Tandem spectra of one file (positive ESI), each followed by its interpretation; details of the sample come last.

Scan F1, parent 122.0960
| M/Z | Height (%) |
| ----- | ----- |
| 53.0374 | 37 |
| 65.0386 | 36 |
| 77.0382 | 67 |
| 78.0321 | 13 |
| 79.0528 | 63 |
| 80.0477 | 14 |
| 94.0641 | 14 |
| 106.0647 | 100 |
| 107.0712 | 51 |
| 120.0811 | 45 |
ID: Ion C8H12N+, likely [M+H]+ of C8H11N; structure open. Confidence 0.98. Retention 15.5 min.
Assigned peaks: 106.0647 C7H8N+ (loss of CH4); 94.0641 C6H8N+ (loss of C2H4); 79.0528 C6H7+ (loss of C2H5N); 77.0382 C6H5+ (loss of C2H7N); 65.0386 C5H5+ (loss of C3H7N); 53.0374 C4H5+ (loss of C4H7N)
Possible structures for C8H11N [M+H]+ (probability): 2,4,6-Trimethylpyridine, Cc1cc(C)nc(C)c1: 0.28; 2,3,6-trimethylpyridine, Cc1ccc(C)c(C)n1: 0.06; 2,3,5-Trimethylpyridine, Cc1cnc(C)c(C)c1: 0.04; something else: 0.62

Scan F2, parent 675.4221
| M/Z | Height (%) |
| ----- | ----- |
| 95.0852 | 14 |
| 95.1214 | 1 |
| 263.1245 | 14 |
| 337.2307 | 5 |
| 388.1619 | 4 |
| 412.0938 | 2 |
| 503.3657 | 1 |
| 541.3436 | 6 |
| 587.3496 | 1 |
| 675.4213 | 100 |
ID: No confident match or formula. Retention 15.5 min.

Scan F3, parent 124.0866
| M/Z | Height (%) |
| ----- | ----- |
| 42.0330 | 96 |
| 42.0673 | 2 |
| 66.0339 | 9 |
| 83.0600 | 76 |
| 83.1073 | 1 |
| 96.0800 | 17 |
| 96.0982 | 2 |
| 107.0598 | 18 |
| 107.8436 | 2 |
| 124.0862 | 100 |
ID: Composition C6H10N3+; not identified further. Confidence 1.00. Retention 15.5 min.
Assigned peaks: 124.0862 C6H10N3+ (precursor); 107.0598 C6H7N2+ (loss of NH3); 83.0600 C4H7N2+ (loss of C2H3N); 66.0339 C4H4N+ (loss of C2H6N2); 42.0330 C2H4N+ (loss of C4H6N2)

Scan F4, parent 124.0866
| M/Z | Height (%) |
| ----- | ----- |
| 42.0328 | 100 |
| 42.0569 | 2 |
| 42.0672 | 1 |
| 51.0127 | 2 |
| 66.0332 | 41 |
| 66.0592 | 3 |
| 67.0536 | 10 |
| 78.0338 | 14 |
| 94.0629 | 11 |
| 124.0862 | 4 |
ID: Ion C6H10N3+, likely [M+H]+ of C6H9N3; structure open. Confidence 0.93. Retention 15.5 min.
Assigned peaks: 124.0862 C6H10N3+ (precursor); 78.0338 C5H4N+ (loss of CH6N2); 67.0536 C5H7+ (loss of CH3N3); 66.0332 C4H4N+ (loss of C2H6N2); 42.0328 C2H4N+ (loss of C4H6N2)
Possible structures for C6H9N3 [M+H]+ (probability): 2,4,6-trimethyl-1,3,5-triazine, Cc1nc(C)nc(C)n1: 0.17; 2-amino-4,6-dimethylpyrimidine, Cc1cc(C)nc(N)n1: 0.05; Cyanomethine, Cc1cc(N)nc(C)n1: 0.04; something else: 0.74

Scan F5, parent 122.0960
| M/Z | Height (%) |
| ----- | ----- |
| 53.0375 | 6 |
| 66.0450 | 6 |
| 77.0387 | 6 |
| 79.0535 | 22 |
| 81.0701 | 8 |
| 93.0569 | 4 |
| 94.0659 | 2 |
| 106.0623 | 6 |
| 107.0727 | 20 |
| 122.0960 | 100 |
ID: Composition C8H12N+; not identified further. Likely class: Pyridines and derivatives. Confidence 1.00. Retention 15.5 min.
Assigned peaks: 122.0960 C8H12N+ (precursor); 107.0727 C7H9N+•; 94.0659 C6H8N+ (loss of C2H4); 93.0569 C6H7N+•; 81.0701 C6H9+ (loss of C2H3N); 79.0535 C6H7+ (loss of C2H5N); 77.0387 C6H5+ (loss of C2H7N); 53.0375 C4H5+ (loss of C4H7N)

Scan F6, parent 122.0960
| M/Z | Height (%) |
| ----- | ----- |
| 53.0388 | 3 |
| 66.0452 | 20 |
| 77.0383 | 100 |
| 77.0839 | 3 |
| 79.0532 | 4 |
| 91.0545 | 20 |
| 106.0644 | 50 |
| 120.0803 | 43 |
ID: Ion C8H12N+, likely [M+H]+ of C8H11N; structure open. Likely class: Pyridines and derivatives. Confidence 0.95. Retention 15.5 min.
Assigned peaks: 106.0644 C7H8N+ (loss of CH4); 91.0545 C7H7+ (loss of CH5N); 77.0383 C6H5+ (loss of C2H7N)
Possible structures for C8H11N [M+H]+ (probability): 2,4,6-Trimethylpyridine, Cc1cc(C)nc(C)c1: 0.18; 2,3,6-trimethylpyridine, Cc1ccc(C)c(C)n1: 0.06; 2,3,5-Trimethylpyridine, Cc1cnc(C)c(C)c1: 0.05; 2,4,5-trimethylpyridine, Cc1cc(C)c(C)cn1: 0.04; something else: 0.67

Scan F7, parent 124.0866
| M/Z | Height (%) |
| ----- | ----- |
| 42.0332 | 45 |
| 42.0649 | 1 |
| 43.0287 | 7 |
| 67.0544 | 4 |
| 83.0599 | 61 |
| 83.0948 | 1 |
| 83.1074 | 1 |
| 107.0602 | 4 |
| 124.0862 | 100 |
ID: Composition C6H10N3+; not identified further. Confidence 1.00. Retention 15.5 min.
Assigned peaks: 124.0862 C6H10N3+ (precursor); 107.0602 C6H7N2+ (loss of NH3); 83.0599 C4H7N2+ (loss of C2H3N); 67.0544 C5H7+ (loss of CH3N3); 42.0332 C2H4N+ (loss of C4H6N2)

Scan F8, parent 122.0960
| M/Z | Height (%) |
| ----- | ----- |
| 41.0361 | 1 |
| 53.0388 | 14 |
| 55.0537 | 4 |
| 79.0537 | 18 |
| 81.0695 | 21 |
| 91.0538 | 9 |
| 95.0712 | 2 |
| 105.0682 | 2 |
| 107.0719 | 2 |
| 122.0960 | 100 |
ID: Composition C8H12N+; not identified further. Confidence 1.00. Retention 15.6 min.
Assigned peaks: 122.0960 C8H12N+ (precursor); 107.0719 C7H9N+•; 91.0538 C7H7+ (loss of CH5N); 81.0695 C6H9+ (loss of C2H3N); 79.0537 C6H7+ (loss of C2H5N); 55.0537 C4H7+ (loss of C4H5N); 53.0388 C4H5+ (loss of C4H7N)

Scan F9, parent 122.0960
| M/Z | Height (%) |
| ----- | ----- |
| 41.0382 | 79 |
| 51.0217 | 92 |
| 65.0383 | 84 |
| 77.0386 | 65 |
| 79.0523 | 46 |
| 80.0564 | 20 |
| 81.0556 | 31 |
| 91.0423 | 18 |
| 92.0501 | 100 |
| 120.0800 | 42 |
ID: Ion C8H12N+, likely [M+H]+ of C8H11N; structure open. Confidence 0.95. Retention 15.6 min.
Assigned peaks: 92.0501 C6H6N+ (loss of C2H6); 77.0386 C6H5+ (loss of C2H7N); 65.0383 C5H5+ (loss of C3H7N); 51.0217 C4H3+ (loss of C4H9N); 41.0382 C3H5+ (loss of C5H7N)
Possible structures for C8H11N [M+H]+ (probability): 2,3,6-trimethylpyridine, Cc1ccc(C)c(C)n1: 0.08; 2,4,6-Trimethylpyridine, Cc1cc(C)nc(C)c1: 0.04; something else: 0.88

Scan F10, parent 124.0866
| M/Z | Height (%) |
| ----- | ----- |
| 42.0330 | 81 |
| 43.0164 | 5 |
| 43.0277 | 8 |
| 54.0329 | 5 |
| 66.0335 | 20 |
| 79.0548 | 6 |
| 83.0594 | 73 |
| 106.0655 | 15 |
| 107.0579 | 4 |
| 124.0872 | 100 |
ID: Composition C6H10N3+; not identified further. Confidence 1.00. Retention 15.6 min.
Assigned peaks: 124.0872 C6H10N3+ (precursor); 83.0594 C4H7N2+ (loss of C2H3N); 66.0335 C4H4N+ (loss of C2H6N2); 54.0329 C3H4N+ (loss of C3H6N2); 42.0330 C2H4N+ (loss of C4H6N2)

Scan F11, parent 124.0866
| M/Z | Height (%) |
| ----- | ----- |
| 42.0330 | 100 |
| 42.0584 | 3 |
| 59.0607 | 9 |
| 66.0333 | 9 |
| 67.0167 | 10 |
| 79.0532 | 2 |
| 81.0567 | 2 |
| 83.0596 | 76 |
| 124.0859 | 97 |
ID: Composition C6H10N3+; not identified further. Confidence 1.00. Retention 15.6 min.
Assigned peaks: 124.0859 C6H10N3+ (precursor); 83.0596 C4H7N2+ (loss of C2H3N); 66.0333 C4H4N+ (loss of C2H6N2); 59.0607 C2H7N2+ (loss of C4H3N); 42.0330 C2H4N+ (loss of C4H6N2)

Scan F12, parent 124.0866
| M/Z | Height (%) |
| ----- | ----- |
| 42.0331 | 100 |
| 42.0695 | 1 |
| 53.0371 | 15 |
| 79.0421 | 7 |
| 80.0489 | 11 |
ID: Composition C6H10N3+; not identified further. Confidence 0.98. Retention 15.6 min.
Assigned peaks: 80.0489 C5H6N+ (loss of CH4N2); 42.0331 C2H4N+ (loss of C4H6N2)

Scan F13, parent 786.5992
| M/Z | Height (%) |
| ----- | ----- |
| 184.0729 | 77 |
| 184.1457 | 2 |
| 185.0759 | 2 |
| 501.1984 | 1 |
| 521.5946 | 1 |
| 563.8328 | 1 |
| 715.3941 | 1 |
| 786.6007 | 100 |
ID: phosphatidylcholine; PC 36:2; C44H84NO8P; [M+H]+. Only the total of carbons and double bonds is known. Retention 15.6 min.
Assigned peaks: 786.6007 C44H85NO8P+ (precursor); 184.0729 C5H15NO4P+

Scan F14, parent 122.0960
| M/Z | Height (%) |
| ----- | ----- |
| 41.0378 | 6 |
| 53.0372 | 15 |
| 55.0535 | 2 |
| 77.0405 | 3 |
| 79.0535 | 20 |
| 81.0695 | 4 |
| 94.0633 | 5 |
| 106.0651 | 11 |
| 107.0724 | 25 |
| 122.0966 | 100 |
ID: Composition C8H12N+; not identified further. Confidence 1.00. Retention 15.6 min.
Assigned peaks: 122.0966 C8H12N+ (precursor); 107.0724 C7H9N+•; 106.0651 C7H8N+ (loss of CH4); 81.0695 C6H9+ (loss of C2H3N); 79.0535 C6H7+ (loss of C2H5N); 55.0535 C4H7+ (loss of C4H5N); 41.0378 C3H5+ (loss of C5H7N)

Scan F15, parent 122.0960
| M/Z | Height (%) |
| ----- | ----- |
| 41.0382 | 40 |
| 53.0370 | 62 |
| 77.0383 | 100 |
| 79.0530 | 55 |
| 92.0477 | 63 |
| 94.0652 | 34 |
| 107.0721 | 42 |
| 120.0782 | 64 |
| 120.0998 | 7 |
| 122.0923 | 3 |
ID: Composition C8H12N+; not identified further. Confidence 1.00. Retention 15.6 min.
Assigned peaks: 107.0721 C7H9N+•; 94.0652 C6H8N+ (loss of C2H4); 79.0530 C6H7+ (loss of C2H5N); 77.0383 C6H5+ (loss of C2H7N); 41.0382 C3H5+ (loss of C5H7N)

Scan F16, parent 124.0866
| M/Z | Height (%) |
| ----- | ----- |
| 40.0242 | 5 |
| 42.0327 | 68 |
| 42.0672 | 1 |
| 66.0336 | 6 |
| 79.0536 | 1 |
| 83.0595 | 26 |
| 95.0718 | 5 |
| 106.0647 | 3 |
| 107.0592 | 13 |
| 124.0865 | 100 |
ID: Composition C6H10N3+; not identified further. Confidence 1.00. Retention 15.7 min.
Assigned peaks: 124.0865 C6H10N3+ (precursor); 107.0592 C6H7N2+ (loss of NH3); 83.0595 C4H7N2+ (loss of C2H3N); 66.0336 C4H4N+ (loss of C2H6N2); 42.0327 C2H4N+ (loss of C4H6N2)

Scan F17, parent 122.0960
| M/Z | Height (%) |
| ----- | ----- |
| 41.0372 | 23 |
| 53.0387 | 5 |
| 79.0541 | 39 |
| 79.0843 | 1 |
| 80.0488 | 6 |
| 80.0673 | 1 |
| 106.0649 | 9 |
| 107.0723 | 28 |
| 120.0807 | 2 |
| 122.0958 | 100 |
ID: Ion C8H12N+, likely [M+H]+ of C8H11N; structure open. Likely class: Pyridines and derivatives. Confidence 0.96. Retention 15.7 min.
Assigned peaks: 122.0958 C8H12N+ (precursor); 107.0723 C7H9N+•; 106.0649 C7H8N+ (loss of CH4); 80.0488 C5H6N+ (loss of C3H6); 79.0541 C6H7+ (loss of C2H5N); 53.0387 C4H5+ (loss of C4H7N)
Possible structures for C8H11N [M+H]+ (probability): 2,4,6-Trimethylpyridine, Cc1cc(C)nc(C)c1: 0.48; 2,3,6-trimethylpyridine, Cc1ccc(C)c(C)n1: 0.06; something else: 0.46

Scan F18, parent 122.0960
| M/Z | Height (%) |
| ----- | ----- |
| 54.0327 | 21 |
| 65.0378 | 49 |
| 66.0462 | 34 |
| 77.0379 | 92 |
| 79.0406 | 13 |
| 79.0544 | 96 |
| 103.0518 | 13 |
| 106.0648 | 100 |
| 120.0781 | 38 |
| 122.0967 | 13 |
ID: Ion C8H12N+, likely [M+H]+ of C8H11N; structure open. Confidence 0.94. Retention 15.7 min.
Assigned peaks: 122.0967 C8H12N+ (precursor); 106.0648 C7H8N+ (loss of CH4); 79.0544 C6H7+ (loss of C2H5N); 77.0379 C6H5+ (loss of C2H7N); 65.0378 C5H5+ (loss of C3H7N); 54.0327 C3H4N+ (loss of C5H8)
Possible structures for C8H11N [M+H]+ (probability): 2,4,6-Trimethylpyridine, Cc1cc(C)nc(C)c1: 0.28; 2,3,6-trimethylpyridine, Cc1ccc(C)c(C)n1: 0.06; 2,3,5-Trimethylpyridine, Cc1cnc(C)c(C)c1: 0.04; something else: 0.62

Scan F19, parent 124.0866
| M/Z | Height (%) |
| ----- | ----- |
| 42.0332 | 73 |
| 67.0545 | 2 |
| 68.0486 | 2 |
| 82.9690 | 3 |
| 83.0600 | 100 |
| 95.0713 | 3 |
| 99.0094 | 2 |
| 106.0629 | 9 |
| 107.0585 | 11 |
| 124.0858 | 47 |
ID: Composition C6H10N3+; not identified further. Confidence 1.00. Retention 15.7 min.
Assigned peaks: 124.0858 C6H10N3+ (precursor); 83.0600 C4H7N2+ (loss of C2H3N); 42.0332 C2H4N+ (loss of C4H6N2)

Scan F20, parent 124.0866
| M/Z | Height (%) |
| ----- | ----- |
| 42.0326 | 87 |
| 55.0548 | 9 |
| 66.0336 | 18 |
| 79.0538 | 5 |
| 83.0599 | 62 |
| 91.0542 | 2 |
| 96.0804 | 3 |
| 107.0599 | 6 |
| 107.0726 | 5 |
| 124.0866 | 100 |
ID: Composition C6H10N3+; not identified further. Confidence 1.00. Retention 15.7 min.
Assigned peaks: 124.0866 C6H10N3+ (precursor); 107.0599 C6H7N2+ (loss of NH3); 83.0599 C4H7N2+ (loss of C2H3N); 66.0336 C4H4N+ (loss of C2H6N2); 55.0548 C4H7+ (loss of C2H3N3); 42.0326 C2H4N+ (loss of C4H6N2)

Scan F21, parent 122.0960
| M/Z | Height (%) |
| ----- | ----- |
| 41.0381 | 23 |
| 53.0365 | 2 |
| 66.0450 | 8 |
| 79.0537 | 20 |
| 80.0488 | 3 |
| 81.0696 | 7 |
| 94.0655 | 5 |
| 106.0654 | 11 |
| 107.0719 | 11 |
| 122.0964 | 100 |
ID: Composition C8H12N+; not identified further. Likely class: Pyridines and derivatives. Confidence 1.00. Retention 15.8 min.
Assigned peaks: 122.0964 C8H12N+ (precursor); 107.0719 C7H9N+•; 106.0654 C7H8N+ (loss of CH4); 94.0655 C6H8N+ (loss of C2H4); 81.0696 C6H9+ (loss of C2H3N); 80.0488 C5H6N+ (loss of C3H6); 79.0537 C6H7+ (loss of C2H5N); 41.0381 C3H5+ (loss of C5H7N)

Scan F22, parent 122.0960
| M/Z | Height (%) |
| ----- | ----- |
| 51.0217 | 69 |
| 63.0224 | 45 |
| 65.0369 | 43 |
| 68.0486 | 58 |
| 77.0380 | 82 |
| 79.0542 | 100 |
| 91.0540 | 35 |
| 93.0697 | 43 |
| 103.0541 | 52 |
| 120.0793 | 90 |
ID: Ion C8H12N+, likely [M+H]+ of C8H11N; structure open. Likely class: Pyridines and derivatives. Confidence 0.99. Retention 15.8 min.
Assigned peaks: 93.0697 C7H9+ (loss of CH3N); 91.0540 C7H7+ (loss of CH5N); 79.0542 C6H7+ (loss of C2H5N); 77.0380 C6H5+ (loss of C2H7N); 68.0486 C4H6N+ (loss of C4H6); 63.0224 C5H3+ (loss of C3H9N); 51.0217 C4H3+ (loss of C4H9N)
Possible structures for C8H11N [M+H]+ (probability): 2,4,6-Trimethylpyridine, Cc1cc(C)nc(C)c1: 0.30; 2,4-Dimethylaniline, Cc1ccc(N)c(C)c1: 0.04; 3,5-Xylidine, Cc1cc(C)cc(N)c1: 0.03; 3,4-Dimethylaniline, Cc1ccc(N)cc1C: 0.03; something else: 0.60

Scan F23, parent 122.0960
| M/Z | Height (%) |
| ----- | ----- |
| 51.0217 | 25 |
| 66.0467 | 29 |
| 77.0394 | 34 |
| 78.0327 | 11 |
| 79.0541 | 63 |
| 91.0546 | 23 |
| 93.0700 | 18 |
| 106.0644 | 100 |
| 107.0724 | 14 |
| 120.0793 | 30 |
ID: Ion C8H12N+, likely [M+H]+ of C8H11N; structure open. Confidence 0.96. Retention 15.8 min.
Assigned peaks: 107.0724 C7H9N+•; 106.0644 C7H8N+ (loss of CH4); 93.0700 C7H9+ (loss of CH3N); 91.0546 C7H7+ (loss of CH5N); 79.0541 C6H7+ (loss of C2H5N); 78.0327 C5H4N+ (loss of C3H8); 77.0394 C6H5+ (loss of C2H7N); 51.0217 C4H3+ (loss of C4H9N)
Possible structures for C8H11N [M+H]+ (probability): 2,4,6-Trimethylpyridine, Cc1cc(C)nc(C)c1: 0.28; 2,3,6-trimethylpyridine, Cc1ccc(C)c(C)n1: 0.06; 2,3,5-Trimethylpyridine, Cc1cnc(C)c(C)c1: 0.04; something else: 0.62

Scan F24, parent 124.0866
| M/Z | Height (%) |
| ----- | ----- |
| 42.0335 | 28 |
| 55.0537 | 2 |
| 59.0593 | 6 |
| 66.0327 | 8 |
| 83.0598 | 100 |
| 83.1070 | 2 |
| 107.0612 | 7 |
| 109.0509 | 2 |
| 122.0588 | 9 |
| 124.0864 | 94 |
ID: Composition C6H10N3+; not identified further. Confidence 1.00. Retention 15.8 min.
Assigned peaks: 124.0864 C6H10N3+ (precursor); 107.0612 C6H7N2+ (loss of NH3); 83.0598 C4H7N2+ (loss of C2H3N); 66.0327 C4H4N+ (loss of C2H6N2); 59.0593 C2H7N2+ (loss of C4H3N); 42.0335 C2H4N+ (loss of C4H6N2)

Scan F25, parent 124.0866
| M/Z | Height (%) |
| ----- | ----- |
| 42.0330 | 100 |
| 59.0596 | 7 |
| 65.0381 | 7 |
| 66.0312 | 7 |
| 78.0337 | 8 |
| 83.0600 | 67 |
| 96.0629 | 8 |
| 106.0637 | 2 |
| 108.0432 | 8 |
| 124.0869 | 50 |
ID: Composition C6H10N3+; not identified further. Confidence 0.98. Retention 15.9 min.
Assigned peaks: 124.0869 C6H10N3+ (precursor); 83.0600 C4H7N2+ (loss of C2H3N); 78.0337 C5H4N+ (loss of CH6N2); 65.0381 C5H5+ (loss of CH5N3); 59.0596 C2H7N2+ (loss of C4H3N); 42.0330 C2H4N+ (loss of C4H6N2)

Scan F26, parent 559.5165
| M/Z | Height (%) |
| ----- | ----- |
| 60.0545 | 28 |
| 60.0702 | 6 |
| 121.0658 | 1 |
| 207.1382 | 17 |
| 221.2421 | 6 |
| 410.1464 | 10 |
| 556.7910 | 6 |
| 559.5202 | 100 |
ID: No confident match or formula. Retention 15.9 min.

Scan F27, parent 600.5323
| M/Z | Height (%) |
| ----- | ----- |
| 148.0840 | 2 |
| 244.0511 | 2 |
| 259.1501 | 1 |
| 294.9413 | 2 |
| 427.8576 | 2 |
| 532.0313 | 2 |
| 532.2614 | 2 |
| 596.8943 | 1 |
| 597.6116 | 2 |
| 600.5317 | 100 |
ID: No annotation. Retention 15.9 min.

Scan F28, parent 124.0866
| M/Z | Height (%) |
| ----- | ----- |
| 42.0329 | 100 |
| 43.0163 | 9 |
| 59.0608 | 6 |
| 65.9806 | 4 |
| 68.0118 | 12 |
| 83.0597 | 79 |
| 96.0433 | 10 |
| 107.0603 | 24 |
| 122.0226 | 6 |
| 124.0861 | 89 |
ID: Composition C6H10N3+; not identified further. Confidence 1.00. Retention 15.9 min.
Assigned peaks: 124.0861 C6H10N3+ (precursor); 107.0603 C6H7N2+ (loss of NH3); 83.0597 C4H7N2+ (loss of C2H3N); 59.0608 C2H7N2+ (loss of C4H3N); 42.0329 C2H4N+ (loss of C4H6N2)

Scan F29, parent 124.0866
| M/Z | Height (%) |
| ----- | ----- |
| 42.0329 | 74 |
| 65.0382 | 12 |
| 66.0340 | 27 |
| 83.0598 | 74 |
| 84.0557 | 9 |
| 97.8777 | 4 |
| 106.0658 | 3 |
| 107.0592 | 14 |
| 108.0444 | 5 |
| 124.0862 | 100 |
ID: Composition C6H10N3+; not identified further. Confidence 1.00. Retention 15.9 min.
Assigned peaks: 124.0862 C6H10N3+ (precursor); 107.0592 C6H7N2+ (loss of NH3); 84.0557 C3H6N3+ (loss of C3H4); 83.0598 C4H7N2+ (loss of C2H3N); 66.0340 C4H4N+ (loss of C2H6N2); 65.0382 C5H5+ (loss of CH5N3); 42.0329 C2H4N+ (loss of C4H6N2)

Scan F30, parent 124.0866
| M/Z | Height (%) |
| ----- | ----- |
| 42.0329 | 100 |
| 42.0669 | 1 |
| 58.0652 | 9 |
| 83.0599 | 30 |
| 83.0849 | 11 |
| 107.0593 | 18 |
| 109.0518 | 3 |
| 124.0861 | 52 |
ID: Composition C6H10N3+; not identified further. Confidence 1.00. Retention 15.9 min.
Assigned peaks: 124.0861 C6H10N3+ (precursor); 107.0593 C6H7N2+ (loss of NH3); 83.0599 C4H7N2+ (loss of C2H3N); 58.0652 C3H8N+ (loss of C3H2N2); 42.0329 C2H4N+ (loss of C4H6N2)

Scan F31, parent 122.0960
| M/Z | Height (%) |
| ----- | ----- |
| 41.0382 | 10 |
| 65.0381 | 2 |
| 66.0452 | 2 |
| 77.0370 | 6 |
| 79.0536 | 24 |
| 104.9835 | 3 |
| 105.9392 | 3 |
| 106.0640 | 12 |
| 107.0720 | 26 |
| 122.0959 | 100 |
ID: Ion C8H12N+, likely [M+H]+ of C8H11N; structure open. Confidence 0.95. Retention 15.9 min.
Assigned peaks: 122.0959 C8H12N+ (precursor); 107.0720 C7H9N+•; 106.0640 C7H8N+ (loss of CH4); 79.0536 C6H7+ (loss of C2H5N); 65.0381 C5H5+ (loss of C3H7N); 41.0382 C3H5+ (loss of C5H7N)
Possible structures for C8H11N [M+H]+ (probability): 2,4,6-Trimethylpyridine, Cc1cc(C)nc(C)c1: 0.48; 2,3,6-trimethylpyridine, Cc1ccc(C)c(C)n1: 0.06; something else: 0.46

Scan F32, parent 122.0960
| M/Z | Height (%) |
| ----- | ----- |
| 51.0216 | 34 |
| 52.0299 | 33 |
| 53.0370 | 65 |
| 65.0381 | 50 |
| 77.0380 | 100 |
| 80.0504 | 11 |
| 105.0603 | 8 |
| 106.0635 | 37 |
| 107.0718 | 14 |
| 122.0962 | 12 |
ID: Composition C8H12N+; not identified further. Likely class: Pyridines and derivatives. Confidence 1.00. Retention 15.9 min.
Assigned peaks: 122.0962 C8H12N+ (precursor); 107.0718 C7H9N+•; 80.0504 C5H6N+ (loss of C3H6); 77.0380 C6H5+ (loss of C2H7N); 65.0381 C5H5+ (loss of C3H7N)

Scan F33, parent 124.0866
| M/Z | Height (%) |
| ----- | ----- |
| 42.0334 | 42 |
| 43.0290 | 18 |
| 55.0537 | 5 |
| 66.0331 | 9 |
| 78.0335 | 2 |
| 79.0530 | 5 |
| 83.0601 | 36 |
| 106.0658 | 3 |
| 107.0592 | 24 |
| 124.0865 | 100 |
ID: Composition C6H10N3+; not identified further. Confidence 1.00. Retention 16.0 min.
Assigned peaks: 124.0865 C6H10N3+ (precursor); 107.0592 C6H7N2+ (loss of NH3); 83.0601 C4H7N2+ (loss of C2H3N); 78.0335 C5H4N+ (loss of CH6N2); 66.0331 C4H4N+ (loss of C2H6N2); 55.0537 C4H7+ (loss of C2H3N3); 42.0334 C2H4N+ (loss of C4H6N2)

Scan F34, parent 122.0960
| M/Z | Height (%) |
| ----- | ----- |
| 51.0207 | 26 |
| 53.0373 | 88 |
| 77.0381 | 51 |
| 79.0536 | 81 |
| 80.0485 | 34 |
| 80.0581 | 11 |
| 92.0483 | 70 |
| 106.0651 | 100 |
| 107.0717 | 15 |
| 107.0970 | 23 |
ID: Composition C8H12N+; not identified further. Confidence 1.00. Retention 16.0 min.
Assigned peaks: 107.0717 C7H9N+•; 106.0651 C7H8N+ (loss of CH4); 92.0483 C6H6N+ (loss of C2H6); 80.0485 C5H6N+ (loss of C3H6); 79.0536 C6H7+ (loss of C2H5N); 77.0381 C6H5+ (loss of C2H7N); 53.0373 C4H5+ (loss of C4H7N)

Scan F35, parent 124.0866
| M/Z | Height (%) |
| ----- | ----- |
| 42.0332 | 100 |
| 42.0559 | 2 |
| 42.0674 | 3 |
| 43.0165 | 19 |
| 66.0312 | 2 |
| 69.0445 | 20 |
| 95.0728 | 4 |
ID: Ion C6H10N3+, likely [M+H]+ of C6H9N3; structure open. Confidence 0.95. Retention 16.0 min.
Assigned peaks: 69.0445 C3H5N2+ (loss of C3H5N); 42.0332 C2H4N+ (loss of C4H6N2)
Possible structures for C6H9N3 [M+H]+ (probability): 3,3'-Iminobispropanenitrile, N#CCCNCCC#N: 0.16; 2,4,6-trimethyl-1,3,5-triazine, Cc1nc(C)nc(C)n1: 0.16; Cyanomethine, Cc1cc(N)nc(C)n1: 0.07; something else: 0.61

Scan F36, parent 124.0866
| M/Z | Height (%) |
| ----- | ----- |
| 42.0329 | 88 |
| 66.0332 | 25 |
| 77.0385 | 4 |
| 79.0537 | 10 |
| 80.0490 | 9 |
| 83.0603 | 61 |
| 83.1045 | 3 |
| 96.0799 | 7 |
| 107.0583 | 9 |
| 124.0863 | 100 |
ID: Composition C6H10N3+; not identified further. Confidence 1.00. Retention 16.1 min.
Assigned peaks: 124.0863 C6H10N3+ (precursor); 83.0603 C4H7N2+ (loss of C2H3N); 80.0490 C5H6N+ (loss of CH4N2); 66.0332 C4H4N+ (loss of C2H6N2); 42.0329 C2H4N+ (loss of C4H6N2)

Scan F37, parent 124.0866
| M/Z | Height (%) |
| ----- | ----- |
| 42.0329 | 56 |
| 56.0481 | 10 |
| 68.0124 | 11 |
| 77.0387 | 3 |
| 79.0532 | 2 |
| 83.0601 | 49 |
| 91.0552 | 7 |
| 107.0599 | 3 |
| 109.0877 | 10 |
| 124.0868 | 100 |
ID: Composition C6H10N3+; not identified further. Confidence 1.00. Retention 16.1 min.
Assigned peaks: 124.0868 C6H10N3+ (precursor); 107.0599 C6H7N2+ (loss of NH3); 83.0601 C4H7N2+ (loss of C2H3N); 42.0329 C2H4N+ (loss of C4H6N2)

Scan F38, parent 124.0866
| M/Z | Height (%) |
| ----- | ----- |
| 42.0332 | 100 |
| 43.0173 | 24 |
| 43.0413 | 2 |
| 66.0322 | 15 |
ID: Ion C6H10N3+, likely [M+H]+ of C6H9N3; structure open. Confidence 0.97. Retention 16.1 min.
Assigned peaks: 42.0332 C2H4N+ (loss of C4H6N2)
Possible structures for C6H9N3 [M+H]+ (probability): 3,3'-Iminobispropanenitrile, N#CCCNCCC#N: 0.16; 2,4,6-trimethyl-1,3,5-triazine, Cc1nc(C)nc(C)n1: 0.16; Cyanomethine, Cc1cc(N)nc(C)n1: 0.07; something else: 0.61

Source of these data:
Source: Aspergillus section Flavi
Mass spectrometer: Agilent Quadrupole Time-of-Flight LC/MS
Preparation in this study: Three-point inoculation on CYA, 7 days at 25 C in the dark; plugs extracted with isopropanol:ethyl acetate (1:3) with 1% formic acid, sonicated, dried, redissolved in methanol; Agilent QTOF LC-MS/MS, positive ESI.
Sample: time: 7 days; material: agar culture plugs; medium: Czapek yeast agar (CYA); extract: isopropanol:ethyl acetate (1:3) with 1% formic acid
Title: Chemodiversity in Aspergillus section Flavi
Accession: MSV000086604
